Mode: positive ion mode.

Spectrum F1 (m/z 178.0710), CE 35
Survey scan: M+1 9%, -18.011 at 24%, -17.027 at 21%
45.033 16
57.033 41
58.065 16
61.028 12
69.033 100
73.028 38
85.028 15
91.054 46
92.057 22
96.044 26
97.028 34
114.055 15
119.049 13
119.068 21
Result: Composition C6H12NO5+; not identified further. Estimated probability 1.00. RT 3.6 min.
Peaks:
45.033 C2H5O+ (loss of C4H7NO4)
57.033 C3H5O+ (loss of C3H7NO4)
58.065 C3H8N+ (loss of C3H4O5)
61.028 C2H5O2+ (loss of C4H7NO3)
69.033 C4H5O+ (loss of C2H7NO4)
73.028 C3H5O2+ (loss of C3H7NO3)
85.028 C4H5O2+ (loss of C2H7NO3)
96.044 C5H6NO+ (loss of CH6O4)
97.028 C5H5O2+ (loss of CH7NO3)
114.055 C5H8NO2+ (loss of CH2O2 + H2O)

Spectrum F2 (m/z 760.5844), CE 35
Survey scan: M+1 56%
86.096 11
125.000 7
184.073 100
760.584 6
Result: C42H83NO8P+; most likely C42H82NO8P as [M+H]+. No structure assigned. Class: Glycerophospholipids. Estimated probability 0.94. RT 3.8 min.
Peaks:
86.096 C5H12N+
125.000 C2H6O4P+
184.073 C5H15NO4P+
760.584 precursor

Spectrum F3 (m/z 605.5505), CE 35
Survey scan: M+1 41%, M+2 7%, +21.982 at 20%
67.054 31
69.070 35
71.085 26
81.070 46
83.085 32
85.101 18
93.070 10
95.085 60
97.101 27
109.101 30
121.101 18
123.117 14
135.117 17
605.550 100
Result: C39H73O4+; most likely C39H74O5 as [M+H-H2O]+. No structure assigned. Estimated probability 0.97. RT 4.1 min.
Peaks:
67.054 C5H7+
69.070 C5H9+
71.085 C5H11+
81.070 C6H9+
83.085 C6H11+
85.101 C6H13+
93.070 C7H9+
95.085 C7H11+
97.101 C7H13+
109.101 C8H13+
121.101 C9H13+
123.117 C9H15+
135.117 C10H15+
605.550 precursor

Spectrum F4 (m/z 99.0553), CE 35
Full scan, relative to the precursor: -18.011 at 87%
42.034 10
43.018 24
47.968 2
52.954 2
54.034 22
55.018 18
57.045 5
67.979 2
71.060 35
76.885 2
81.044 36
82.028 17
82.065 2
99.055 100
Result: C4H7N2O+; most likely C4H6N2O as [M+H]+. No structure assigned. Estimated probability 0.92. RT 4.3 min.
Peaks:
42.034 C2H4N+ (loss of C2H3NO)
43.018 C2H3O+ (loss of C2H4N2)
54.034 C3H4N+ (loss of CH3NO)
55.018 C3H3O+ (loss of CH4N2)
57.045 C2H5N2+ (loss of C2H2O)
71.060 C3H7N2+ (loss of CO)
81.044 C4H5N2+ (loss of H2O)
82.028 C4H4NO+ (loss of NH3)
99.055 precursor
Ranked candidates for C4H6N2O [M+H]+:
4-amino-1H-pyrrol-3-ol, Nc1c[nH]cc1O (0.13)
NC1=NCCC1=O (in silico) (0.12)
5-amino-3,4-dihydropyrrol-2-one, NC1=NC(=O)CC1 (0.04)
5-amino-2,4-dihydropyrrol-3-one, NC1=NCC(=O)C1 (0.04)
other (0.67)

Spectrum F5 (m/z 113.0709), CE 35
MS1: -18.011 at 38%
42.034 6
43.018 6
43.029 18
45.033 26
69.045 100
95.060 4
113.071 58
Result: C5H9N2O+; most likely C5H8N2O as [M+H]+. No structure assigned. Estimated probability 0.94. RT 4.5 min.
Peaks:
42.034 C2H4N+ (loss of C3H5NO)
43.018 C2H3O+ (loss of C3H6N2)
45.033 C2H5O+ (loss of C3H4N2)
69.045 C3H5N2+ (loss of C2H4O)
113.071 precursor
Ranked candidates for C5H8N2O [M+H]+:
OCCn1ccnc1 (0.36)
2-pyrazol-1-ylethanol, OCCn1cccn1 (0.22)
N#CC=CNCCO (in silico) (0.03)
other (0.39)

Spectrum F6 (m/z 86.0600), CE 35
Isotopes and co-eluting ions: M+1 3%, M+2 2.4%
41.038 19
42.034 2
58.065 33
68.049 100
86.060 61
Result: C4H8NO+; most likely C4H7NO as [M+H]+. No structure assigned. Estimated probability 0.91. RT 4.7 min.
Peaks:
41.038 C3H5+ (loss of CH3NO)
58.065 C3H8N+ (loss of CO)
68.049 C4H6N+ (loss of H2O)
86.060 precursor

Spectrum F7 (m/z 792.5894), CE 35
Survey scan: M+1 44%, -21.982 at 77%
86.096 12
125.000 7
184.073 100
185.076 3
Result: [M+H]+ of PC O-38:6, C46H82NO7P (rule-based lipid annotation). RT 5.1 min.
Peaks:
86.096 C5H12N+
125.000 C2H6O4P+
184.073 C5H15NO4P+

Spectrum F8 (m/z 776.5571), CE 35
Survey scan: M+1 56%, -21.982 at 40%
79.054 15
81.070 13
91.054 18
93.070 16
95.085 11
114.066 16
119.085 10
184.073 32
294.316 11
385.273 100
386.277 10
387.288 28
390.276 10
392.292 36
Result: Composition C45H79NO7P+; not identified further. Class: Glycerophospholipids. Estimated probability 1.00. RT 5.2 min.
Peaks:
79.054 C6H7+
81.070 C6H9+
91.054 C7H7+
93.070 C7H9+
95.085 C7H11+
119.085 C9H11+
184.073 C5H15NO4P+
294.316 C20H40N+
385.273 C25H37O3+
387.288 C25H39O3+
390.276 C20H41NO4P+
392.292 C20H43NO4P+

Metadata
Organism: Homo sapiens
MS platform: Thermo Orbitrap Fusion Lumos Tribrid
Treatment: untreated control
Method: HILIC positive mode
Health: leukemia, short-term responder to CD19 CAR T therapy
Material: CAR-T cells
Sample: outcome: Short term responders
Study: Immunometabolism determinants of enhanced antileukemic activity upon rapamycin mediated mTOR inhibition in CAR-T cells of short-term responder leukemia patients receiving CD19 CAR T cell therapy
